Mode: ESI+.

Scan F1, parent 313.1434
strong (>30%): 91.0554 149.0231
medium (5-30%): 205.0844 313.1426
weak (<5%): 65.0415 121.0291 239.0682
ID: The ion is C19H21O4+. Likely class: Benzene and substituted derivatives. Confidence 1.00. tR 1.0 min.
Peak assignments: 313.1426 = C19H21O4+ precursor; 205.0844 = C12H13O3+; 149.0231 = C8H5O3+; 91.0554 = C7H7+

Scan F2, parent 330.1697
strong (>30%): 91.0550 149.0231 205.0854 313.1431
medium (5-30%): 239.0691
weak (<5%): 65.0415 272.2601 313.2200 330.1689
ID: [M+NH4]+ of C19H20O4: Benzyl butyl phthalate, CCCCOC(=O)c1ccccc1C(=O)OCc1ccccc1, or an isomer much like it. Confidence 0.99. tR 1.0 min.
Structure candidates for C19H20O4 [M+NH4]+, most likely first: Benzyl butyl phthalate, CCCCOC(=O)c1ccccc1C(=O)OCc1ccccc1: 0.99; not listed: 0.01
Peak assignments: 330.1689 = C19H24NO4+ precursor; 313.1431 = C19H21O4+ (loss of NH3); 205.0854 = C12H13O3+; 149.0231 = C8H5O3+; 91.0550 = C7H7+

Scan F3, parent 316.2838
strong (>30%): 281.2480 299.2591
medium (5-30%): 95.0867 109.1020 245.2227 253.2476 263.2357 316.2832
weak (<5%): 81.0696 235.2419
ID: Ion C18H38NO3+, likely [M+NH4]+ of C18H34O3; structure open. Confidence 0.98. tR 1.1 min.
Structure candidates for C18H34O3 [M+NH4]+, most likely first: 10-Oxooctadecanoic acid, CCCCCCCCC(=O)CCCCCCCCC(=O)O: 0.19; FA 18:1+1O, CCCCCCCCC1OC1CCCCCCCC(=O)O: 0.13; 9-Oxooctadecanoic acid, CCCCCCCCCC(=O)CCCCCCCC(=O)O: 0.10; 8-oxo-octadecanoic acid, CCCCCCCCCCC(=O)CCCCCCC(=O)O: 0.03; 12-Oxooctadecanoic acid, CCCCCCC(=O)CCCCCCCCCCC(=O)O: 0.03; not listed: 0.52
Peak assignments: 316.2832 = C18H38NO3+ precursor; 299.2591 = C18H35O3+ (loss of NH3); 281.2480 = C18H33O2+ (loss of H2O + NH3); 263.2357 = C18H31O+ (loss of 2 H2O + NH3); 235.2419 = C17H31+ (loss of CH7NO3); 109.1020 = C8H13+; 95.0867 = C7H11+; 81.0696 = C6H9+

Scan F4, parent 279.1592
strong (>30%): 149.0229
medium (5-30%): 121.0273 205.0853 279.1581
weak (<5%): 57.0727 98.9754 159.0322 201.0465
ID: Ion C16H23O4+, likely [M+H]+ of C16H22O4; structure open. Likely class: Benzene and substituted derivatives. Confidence 0.95. tR 1.1 min.
Structure candidates for C16H22O4 [M+H]+, most likely first: Octyl hydrogen phthalate, CCCCCCCCOC(=O)c1ccccc1C(=O)O: 0.30; Dibutyl phthalate, CCCCOC(=O)c1ccccc1C(=O)OCCCC: 0.20; Diisobutyl phthalate, CC(C)COC(=O)c1ccccc1C(=O)OCC(C)C: 0.06; not listed: 0.44
Peak assignments: 279.1581 = C16H23O4+ precursor; 205.0853 = C12H13O3+ (loss of C4H10O); 149.0229 = C8H5O3+; 121.0273 = C7H5O2+

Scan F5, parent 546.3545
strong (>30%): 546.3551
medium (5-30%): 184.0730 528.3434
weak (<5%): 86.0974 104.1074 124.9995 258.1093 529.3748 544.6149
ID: LPC 20:3, C28H52NO7P, [M+H]+; lysophosphatidylcholine by its class-specific fragments. tR 1.5 min.
Peak assignments: 546.3551 = C28H53NO7P+ precursor; 528.3434 = C28H51NO6P+ (loss of H2O); 184.0730 = C5H15NO4P+; 124.9995 = C2H6O4P+; 104.1074 = C5H14NO+

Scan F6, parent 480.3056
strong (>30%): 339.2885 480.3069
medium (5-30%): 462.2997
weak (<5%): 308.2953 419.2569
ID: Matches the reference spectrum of LPE 18:1: C23H46NO7P, ion [M+H]+. (lysophosphatidylethanolamine). tR 1.7 min.
Peak assignments: 480.3069 = C23H47NO7P+ precursor; 462.2997 = C23H45NO6P+ (loss of H2O); 419.2569 = C21H40O6P+ (loss of C2H7NO); 339.2885 = C21H39O3+; 308.2953 = C20H38NO+

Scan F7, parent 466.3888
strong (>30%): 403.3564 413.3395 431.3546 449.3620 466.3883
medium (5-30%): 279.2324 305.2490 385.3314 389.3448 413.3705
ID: The ion is C28H52NO4+. Confidence 1.00. tR 1.9 min.
Peak assignments: 466.3883 = C28H52NO4+ precursor; 449.3620 = C28H49O4+ (loss of NH3); 431.3546 = C28H47O3+ (loss of H2O + NH3); 413.3395 = C28H45O2+ (loss of 2 H2O + NH3); 403.3564 = C27H47O2+ (loss of CH5NO2); 385.3314 = C23H45O4+ (loss of C5H7N); 305.2490 = C20H33O2+; 279.2324 = C18H31O2+

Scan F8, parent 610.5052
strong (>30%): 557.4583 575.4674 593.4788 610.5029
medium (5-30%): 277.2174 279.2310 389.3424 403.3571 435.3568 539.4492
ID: Ion C36H68NO6+, likely [M+NH4]+ of C36H64O6; structure open. Confidence 0.97. tR 1.9 min.
Peak assignments: 610.5029 = C36H68NO6+ precursor; 593.4788 = C36H65O6+ (loss of NH3); 575.4674 = C36H63O5+ (loss of H2O + NH3); 557.4583 = C36H61O4+ (loss of 2 H2O + NH3); 539.4492 = C36H59O3+ (loss of H9NO3); 403.3571 = C27H47O2+; 389.3424 = C26H45O2+; 279.2310 = C18H31O2+; 277.2174 = C18H29O2+

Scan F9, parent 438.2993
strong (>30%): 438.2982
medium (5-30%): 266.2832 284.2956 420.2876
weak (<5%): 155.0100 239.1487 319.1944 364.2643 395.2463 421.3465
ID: Lipid LPE O-16:1 (C21H44NO6P, [M+H]+); chains and positions are not fixed. Confidence 0.93. tR 2.0 min.
Peak assignments: 438.2982 = C21H45NO6P+ precursor; 420.2876 = C21H43NO5P+ (loss of H2O); 284.2956 = C18H38NO+; 266.2832 = C18H36N+; 155.0100 = C3H8O5P+

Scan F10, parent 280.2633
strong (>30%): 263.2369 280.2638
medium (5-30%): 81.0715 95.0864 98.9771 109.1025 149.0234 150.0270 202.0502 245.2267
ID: The ion is C18H34NO+. Confidence 0.98. tR 2.1 min.
Peak assignments: 280.2638 = C18H34NO+ precursor; 263.2369 = C18H31O+ (loss of NH3); 245.2267 = C18H29+ (loss of H2O + NH3); 95.0864 = C7H11+

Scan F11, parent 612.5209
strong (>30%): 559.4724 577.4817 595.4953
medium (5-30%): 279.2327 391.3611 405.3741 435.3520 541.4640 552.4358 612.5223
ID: Ion C36H70NO6+, likely [M+NH4]+ of C36H66O6; structure open. Confidence 0.86. tR 2.2 min.
Peak assignments: 612.5223 = C36H70NO6+ precursor; 595.4953 = C36H67O6+ (loss of NH3); 577.4817 = C36H65O5+ (loss of H2O + NH3); 559.4724 = C36H63O4+ (loss of 2 H2O + NH3); 541.4640 = C36H61O3+ (loss of H9NO3); 405.3741 = C27H49O2+; 279.2327 = C18H31O2+

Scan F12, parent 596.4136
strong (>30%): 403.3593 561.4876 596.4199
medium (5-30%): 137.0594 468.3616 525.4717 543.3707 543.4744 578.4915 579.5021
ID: Ion C33H58NO8+, likely [M+NH4]+ of C33H54O8; structure open. Confidence 0.97. tR 2.7 min.
Peak assignments: 596.4199 = C33H58NO8+ precursor; 543.3707 = C33H51O6+ (loss of 2 H2O + NH3); 403.3593 = C27H47O2+; 137.0594 = C8H9O2+

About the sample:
Source given for the study: Homo sapiens
Study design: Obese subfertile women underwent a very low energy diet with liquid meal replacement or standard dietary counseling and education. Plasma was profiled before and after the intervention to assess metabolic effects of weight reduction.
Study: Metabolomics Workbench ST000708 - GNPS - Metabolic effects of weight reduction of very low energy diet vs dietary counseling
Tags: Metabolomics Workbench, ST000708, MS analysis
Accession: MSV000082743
